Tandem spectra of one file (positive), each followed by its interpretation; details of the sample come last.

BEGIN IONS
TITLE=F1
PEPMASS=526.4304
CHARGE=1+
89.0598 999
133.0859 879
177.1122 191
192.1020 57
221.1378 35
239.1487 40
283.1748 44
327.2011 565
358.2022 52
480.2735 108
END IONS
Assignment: Likely formula C27H56O8 ([M+NH4]+, ion C27H60NO8+). It comes off at 360 s.
Candidates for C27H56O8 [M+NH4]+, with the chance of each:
CCCCCCCCCCCCCOCCOCCOCCOCCOCCOCCOCCO 0.19
CCCCCCCCCCCC(C)OCCOCCOCCOCCOCCOCCOCCO (in silico) 0.10
other 0.71
Fragment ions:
192.1020 = C11H14NO2+
283.1748 = C12H27O7+
327.2011 = C14H31O8+ loss of C13H29N

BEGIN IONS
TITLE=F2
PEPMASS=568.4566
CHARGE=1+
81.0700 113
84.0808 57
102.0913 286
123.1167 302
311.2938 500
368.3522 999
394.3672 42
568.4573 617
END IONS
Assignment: Composition C33H62NO6+; not identified further. Likely class: Fatty Acyls. It comes off at 385 s.
Fragment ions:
81.0700 = C6H9+
84.0808 = C5H10N+
102.0913 = C5H12NO+
123.1167 = C9H15+
311.2938 = C20H39O2+
368.3522 = C23H46NO2+
394.3672 = C25H48NO2+ loss of C8H14O4
568.4573 = C33H62NO6+ (precursor)

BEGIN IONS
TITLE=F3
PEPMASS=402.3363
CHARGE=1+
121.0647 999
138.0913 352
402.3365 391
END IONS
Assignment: Likely formula C26H43NO2 ([M+H]+, ion C26H44NO2+). Likely class: Phenols. It comes off at 392 s.
Fragment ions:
121.0647 = C8H9O+
138.0913 = C8H12NO+
402.3365 = C26H44NO2+ (precursor)

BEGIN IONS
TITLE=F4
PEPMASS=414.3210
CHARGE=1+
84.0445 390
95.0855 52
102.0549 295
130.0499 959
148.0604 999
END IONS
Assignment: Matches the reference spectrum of Glu-C18:0. Formula C23H43NO5, ion [M+H]+, structure CCCCCCCCCCCCCCCCCC(=O)NC(CCC(=O)O)C(=O)O. Chain, branch and double-bond positions are not determined. It comes off at 370 s.
Fragment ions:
84.0445 = C4H6NO+
95.0855 = C7H11+
102.0549 = C4H8NO2+
130.0499 = C5H8NO3+
148.0604 = C5H10NO4+

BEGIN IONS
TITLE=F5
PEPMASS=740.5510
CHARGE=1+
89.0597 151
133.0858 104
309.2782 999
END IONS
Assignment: Likely formula C38H74O12 ([M+NH4]+, ion C38H78NO12+). Likely class: Fatty Acyls. It comes off at 401 s.
Candidates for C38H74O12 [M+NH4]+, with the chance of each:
CCCCCCCCC=CCCCCCCCC(=O)OCCOCCOCCOCCOCCOCCOCCOCCOCCOCCO (in silico) 0.22
other 0.78
Fragment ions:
89.0597 = C4H9O2+
133.0858 = C6H13O3+
309.2782 = C20H37O2+

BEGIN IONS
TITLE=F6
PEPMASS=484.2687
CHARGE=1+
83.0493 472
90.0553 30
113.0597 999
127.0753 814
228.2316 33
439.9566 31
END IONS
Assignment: Likely formula C28H34O6 ([M+NH4]+, ion C28H38NO6+). Likely class: Benzene and substituted derivatives. It comes off at 368 s.
Candidates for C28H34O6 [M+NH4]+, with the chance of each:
C=C(C)C(=O)OCCOc1ccc(C(C)(C)c2ccc(OCCOC(=O)C(C)=CC)cc2)cc1 (in silico) 0.19
other 0.81
Fragment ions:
83.0493 = C5H7O+
113.0597 = C6H9O2+
127.0753 = C7H11O2+

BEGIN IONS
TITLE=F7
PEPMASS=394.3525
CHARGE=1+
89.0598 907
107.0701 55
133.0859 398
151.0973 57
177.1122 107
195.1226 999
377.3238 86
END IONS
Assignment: Likely formula C21H44O5 ([M+NH4]+, ion C21H48NO5+). Likely class: Organooxygen compounds. It comes off at 364 s.
Candidates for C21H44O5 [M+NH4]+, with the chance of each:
2-[2-[2-(2-tridecoxyethoxy)ethoxy]ethoxy]ethanol, CCCCCCCCCCCCCOCCOCCOCCOCCO 0.13
2-[2-[2-(2-tridecan-7-yloxyethoxy)ethoxy]ethoxy]ethanol, CCCCCCC(CCCCCC)OCCOCCOCCOCCO 0.06
CCCCCCCCCCCC(C)OCCOCCOCCOCCO (in silico) 0.04
other 0.77
Fragment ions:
107.0701 = C4H11O3+
151.0973 = C6H15O4+
195.1226 = C8H19O5+ loss of C13H29N

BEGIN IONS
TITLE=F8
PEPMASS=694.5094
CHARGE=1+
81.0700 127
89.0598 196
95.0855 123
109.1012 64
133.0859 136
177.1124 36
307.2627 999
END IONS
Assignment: Likely formula C36H68O11 ([M+NH4]+, ion C36H72NO11+). Likely class: Fatty Acyls. It comes off at 379 s.
Candidates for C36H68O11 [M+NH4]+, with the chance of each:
CCCCCC=CCC=CCCCCCCCC(=O)OCCOCCOCCOCCOCCOCCOCCOCCOCCO (in silico) 0.22
other 0.78
Fragment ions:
81.0700 = C6H9+
89.0598 = C4H9O2+
95.0855 = C7H11+
109.1012 = C8H13+
133.0859 = C6H13O3+
307.2627 = C20H35O2+

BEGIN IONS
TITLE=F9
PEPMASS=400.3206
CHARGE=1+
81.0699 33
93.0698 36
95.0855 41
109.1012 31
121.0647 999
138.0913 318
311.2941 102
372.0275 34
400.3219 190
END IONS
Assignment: [M+H]+ of FA 18:2 amide of tyramine, C26H41NO2; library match, given at the level the spectrum supports. The isomer *NCc1cccc(OC)c1 with * = one 18:2 acyl chain fits about as well. It comes off at 372 s.
Fragment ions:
81.0699 = C6H9+
93.0698 = C7H9+
95.0855 = C7H11+
109.1012 = C8H13+
121.0647 = C8H9O+
138.0913 = C8H12NO+
400.3219 = C26H42NO2+ (precursor)

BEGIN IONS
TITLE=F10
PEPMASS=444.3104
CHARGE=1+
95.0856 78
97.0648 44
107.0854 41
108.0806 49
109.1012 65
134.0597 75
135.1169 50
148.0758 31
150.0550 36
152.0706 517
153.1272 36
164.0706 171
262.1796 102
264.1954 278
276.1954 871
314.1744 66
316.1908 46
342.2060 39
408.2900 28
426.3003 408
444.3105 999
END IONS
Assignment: Composition C27H42NO4+; not identified further. It comes off at 400 s.
Fragment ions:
95.0856 = C7H11+
97.0648 = C6H9O+
107.0854 = C8H11+
108.0806 = C7H10N+
109.1012 = C8H13+
134.0597 = C8H8NO+
135.1169 = C10H15+
150.0550 = C8H8NO2+
152.0706 = C8H10NO2+
153.1272 = C10H17O+
164.0706 = C9H10NO2+
262.1796 = C16H24NO2+ loss of C11H18O2
264.1954 = C16H26NO2+ loss of C11H16O2
276.1954 = C17H26NO2+ loss of C10H16O2
314.1744 = C19H24NO3+ loss of C8H18O
316.1908 = C19H26NO3+ loss of C8H16O
342.2060 = C21H28NO3+ loss of C6H14O
426.3003 = C27H40NO3+ loss of H2O
444.3105 = C27H42NO4+ (precursor)

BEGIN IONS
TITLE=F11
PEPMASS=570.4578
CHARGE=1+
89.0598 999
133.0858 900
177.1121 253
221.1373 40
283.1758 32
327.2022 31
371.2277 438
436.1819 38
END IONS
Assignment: Likely formula C29H60O9 ([M+NH4]+, ion C29H64NO9+). Likely class: Organooxygen compounds. It comes off at 359 s.
Candidates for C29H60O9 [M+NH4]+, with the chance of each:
CCCCCCCCCCCC(C)OCCOCCOCCOCCOCCOCCOCCOCCO 0.26
CCCCCCCCCCCCCOCCOCCOCCOCCOCCOCCOCCOCCO 0.14
CCCCCCCCCCC(CC)OCCOCCOCCOCCOCCOCCOCCOCCO (in silico) 0.04
CCCCCCC(CCCCCC)OCCOCCOCCOCCOCCOCCOCCOCCO (in silico) 0.03
other 0.53
Fragment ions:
89.0598 = C4H9O2+
133.0858 = C6H13O3+
177.1121 = C8H17O4+
371.2277 = C16H35O9+ loss of C13H29N

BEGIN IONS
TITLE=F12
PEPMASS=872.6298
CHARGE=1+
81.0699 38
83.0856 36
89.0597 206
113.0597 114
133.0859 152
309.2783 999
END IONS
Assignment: Likely formula C44H86O15 ([M+NH4]+, ion C44H90NO15+). It comes off at 398 s.
Candidates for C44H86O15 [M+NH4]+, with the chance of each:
CCCCCCCCC=CCCCCCCCC(=O)OCCOCCOCCOCCOCCOCCOCCOCCOCCOCCOCCOCCOCCO (in silico) 0.20
other 0.80
Fragment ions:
89.0597 = C4H9O2+
113.0597 = C6H9O2+
133.0859 = C6H13O3+
309.2783 = C20H37O2+

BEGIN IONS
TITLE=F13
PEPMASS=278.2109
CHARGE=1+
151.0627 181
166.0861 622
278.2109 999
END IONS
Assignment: Best structure, with high confidence: 2-Ethylhexyl 4-(dimethylamino)benzoate, CCCCC(CC)COC(=O)c1ccc(N(C)C)cc1 (C17H27NO2, [M+H]+). Likely class: Benzene and substituted derivatives. It comes off at 378 s.
Candidates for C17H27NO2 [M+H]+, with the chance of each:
2-Ethylhexyl 4-(dimethylamino)benzoate, CCCCC(CC)COC(=O)c1ccc(N(C)C)cc1 0.93
other 0.07
Fragment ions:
151.0627 = C8H9NO2+•
166.0861 = C9H12NO2+ loss of C8H16
278.2109 = C17H28NO2+ (precursor)

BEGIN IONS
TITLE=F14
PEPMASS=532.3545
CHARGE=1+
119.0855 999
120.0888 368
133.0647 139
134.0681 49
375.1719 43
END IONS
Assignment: Unassigned. It comes off at 386 s.

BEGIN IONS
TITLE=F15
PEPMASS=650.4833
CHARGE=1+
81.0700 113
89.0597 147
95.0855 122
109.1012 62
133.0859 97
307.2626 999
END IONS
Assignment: Likely formula C34H64O10 ([M+NH4]+, ion C34H68NO10+). Likely class: Fatty Acyls. It comes off at 380 s.
Candidates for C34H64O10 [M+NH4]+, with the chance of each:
CCCCCC=CCC=CCCCCCCCC(=O)OCCOCCOCCOCCOCCOCCOCCOCCO (in silico) 0.19
other 0.81
Fragment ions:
81.0700 = C6H9+
95.0855 = C7H11+
109.1012 = C8H13+
307.2626 = C20H35O2+

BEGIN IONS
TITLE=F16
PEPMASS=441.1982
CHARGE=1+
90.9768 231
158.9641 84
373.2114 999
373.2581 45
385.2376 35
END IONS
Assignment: No annotation. It comes off at 377 s.

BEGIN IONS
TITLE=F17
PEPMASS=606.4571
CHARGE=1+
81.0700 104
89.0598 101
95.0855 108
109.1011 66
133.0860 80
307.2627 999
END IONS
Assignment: Likely formula C32H60O9 ([M+NH4]+, ion C32H64NO9+). Likely class: Fatty Acyls. It comes off at 383 s.
Candidates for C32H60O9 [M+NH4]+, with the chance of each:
CCCCCC=CCC=CCCCCCCCC(=O)OCCOCCOCCOCCOCCOCCOCCO (in silico) 0.18
other 0.82
Fragment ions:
81.0700 = C6H9+
95.0855 = C7H11+
109.1011 = C8H13+
307.2627 = C20H35O2+

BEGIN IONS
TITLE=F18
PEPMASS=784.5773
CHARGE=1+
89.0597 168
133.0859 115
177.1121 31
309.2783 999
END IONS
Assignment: Likely formula C40H78O13 ([M+NH4]+, ion C40H82NO13+). It comes off at 399 s.
Candidates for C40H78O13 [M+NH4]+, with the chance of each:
CCCCCCCCC=CCCCCCCCC(=O)OCCOCCOCCOCCOCCOCCOCCOCCOCCOCCOCCO (in silico) 0.20
other 0.80
Fragment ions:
89.0597 = C4H9O2+
133.0859 = C6H13O3+
309.2783 = C20H37O2+

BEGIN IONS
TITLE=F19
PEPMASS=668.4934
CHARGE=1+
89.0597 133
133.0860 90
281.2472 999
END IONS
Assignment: Likely formula C34H66O11 ([M+NH4]+, ion C34H70NO11+). It comes off at 371 s.
Fragment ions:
89.0597 = C4H9O2+
133.0860 = C6H13O3+
281.2472 = C18H33O2+

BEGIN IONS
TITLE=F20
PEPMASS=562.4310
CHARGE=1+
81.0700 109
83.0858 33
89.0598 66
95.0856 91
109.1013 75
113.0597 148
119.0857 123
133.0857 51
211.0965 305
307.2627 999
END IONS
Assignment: Composition C30H60NO8+; not identified further. Likely class: Fatty Acyls. It comes off at 384 s.
Fragment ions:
81.0700 = C6H9+
95.0856 = C7H11+
109.1013 = C8H13+
113.0597 = C6H9O2+
119.0857 = C9H11+
211.0965 = C11H15O4+
307.2627 = C20H35O2+

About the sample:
Species: Homo sapiens
Mass spectrometer: Q Exactive
Preparation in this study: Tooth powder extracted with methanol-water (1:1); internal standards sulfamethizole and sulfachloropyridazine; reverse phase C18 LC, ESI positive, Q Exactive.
Extract: methanol-water (1:1)
Material: tooth powder
Method: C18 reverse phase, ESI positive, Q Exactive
Clinical group: no disease reported
Dataset: phase2 1000 teeth
Tags: Teeth, Stains
Accession: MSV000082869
